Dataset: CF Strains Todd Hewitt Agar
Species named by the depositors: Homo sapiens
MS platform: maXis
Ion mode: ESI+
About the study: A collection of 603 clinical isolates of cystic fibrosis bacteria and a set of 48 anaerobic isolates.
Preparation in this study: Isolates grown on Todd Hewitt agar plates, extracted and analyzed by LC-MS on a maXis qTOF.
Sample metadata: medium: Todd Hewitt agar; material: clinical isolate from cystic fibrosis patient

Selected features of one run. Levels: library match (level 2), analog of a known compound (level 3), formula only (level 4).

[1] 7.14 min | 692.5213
MAJOR [> 20 %]: [394.246	549.487 [C35H65O4+ (loss of C2H10NO4P)]	550.503	551.503 [C35H67O4+ (loss of C2H8NO4P)]	552.509]
MINOR [≤ 20 %]: [83.083	111.035	112.931	130.086 [C6H12NO2+]	187.111 [C13H15O+]	296.187	315.112	539.256	576.189]
Result: Fragments are those of a phosphatidylethanolamine. Mass fits PE 32:0, C37H74NO8P, as [M+H]+.

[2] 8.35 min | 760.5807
MAJOR [> 20 %]: [86.099	97.097	175.127	184.075 [C12H10NO+]	185.079	195.004 [C5H8O6P+]	256.819	329.115	330.156	405.311	480.251	497.276	525.181	577.524]
Result: [M+H]+ of PC 34:1, C42H82NO8P (rule-based lipid annotation).

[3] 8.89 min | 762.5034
MAJOR [> 20 %]: [184.073 [C5H15NO4P+]	195.002	762.503 [C43H73NO8P+ (precursor)]]
MINOR [≤ 20 %]: [119.892	161.904	167.976	184.891	185.088	285.334	369.741	392.922	466.871	480.256	760.620]
Result: The ion is best explained as C43H73NO8P+.

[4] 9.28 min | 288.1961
MAJOR [> 20 %]: [147.068	175.063	186.057	188.071 [C11H10NO2+ (loss of C7H16)]	288.195 [C18H26NO2+ (precursor)]]
MINOR [≤ 20 %]: [97.080	146.061	148.070	172.077 [C11H10NO+ (loss of C7H16O)]	176.070 [C10H10NO2+ (loss of C8H16)]	189.077	200.107 [C13H14NO+ (loss of C5H12O)]	202.086 [C12H12NO2+ (loss of C6H14)]	286.180]
Result: Composition C18H26NO2+; not identified further. Confidence 0.96.

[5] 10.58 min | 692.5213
MAJOR [> 20 %]: [239.238	551.507	552.509	689.453	689.514]
MINOR [≤ 20 %]: [109.101 [C8H13+]	113.132 [C8H17+]	186.899	260.171	281.259	285.808	316.827	549.488 [C35H65O4+ (loss of C2H10NO4P)]	553.510]
Result: Fragments are those of a phosphatidylethanolamine. Mass fits PE 32:0, C37H74NO8P, as [M+H]+.

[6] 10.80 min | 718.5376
MAJOR [> 20 %]: [577.520 [C37H69O4+ (loss of C2H8NO4P)]	578.520]
MINOR [≤ 20 %]: [123.120	164.005	175.069	227.959	233.175 [C12H25O4+]	282.279 [C18H36NO+]	313.273 [C19H37O3+]	381.308	579.524	660.506	703.397	716.424]
Result: PE 34:1, C39H76NO8P, [M+H]+; phosphatidylethanolamine by its class-specific fragments.

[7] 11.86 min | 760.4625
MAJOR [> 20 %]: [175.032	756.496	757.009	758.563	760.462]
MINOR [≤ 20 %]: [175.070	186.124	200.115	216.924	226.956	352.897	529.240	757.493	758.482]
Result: No confident match or formula.

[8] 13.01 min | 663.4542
MAJOR [> 20 %]: [439.200 [C26H32O4P+]	495.265 [C30H40O4P+ (loss of C12H24)]	496.272	551.327 [C34H48O4P+ (loss of C8H16)]	552.333	607.391 [C38H56O4P+ (loss of C4H8)]	608.393]
MINOR [≤ 20 %]: [383.142 [C22H24O4P+]	440.203	497.272	553.329	607.458	609.392	663.453]
Result: Level 3: C42H63O4P | [M+H]+ | Tris(2,4-di-tert-butylphenyl)phosphate or isomer | CC(C)(C)c1ccc(OP(=O)(Oc2ccc(C(C)(C)C)cc2C(C)(C)C)Oc2ccc(C(C)(C)C)cc2C(C)(C)C)c(C(C)(C)C)c1

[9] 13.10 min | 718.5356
MAJOR [> 20 %]: [577.522 [C37H69O4+ (loss of C2H8NO4P)]	578.522 [C33H73NO4P+ (loss of C6H4O4)]]
MINOR [≤ 20 %]: [97.103	164.010 [C4H7NO4P+]	226.948	239.241	265.254	495.263	551.337	575.496	579.519	607.388	663.450	672.452]
Result: Level 3: PE 34:1 | C39H76NO8P | [M+H]+.
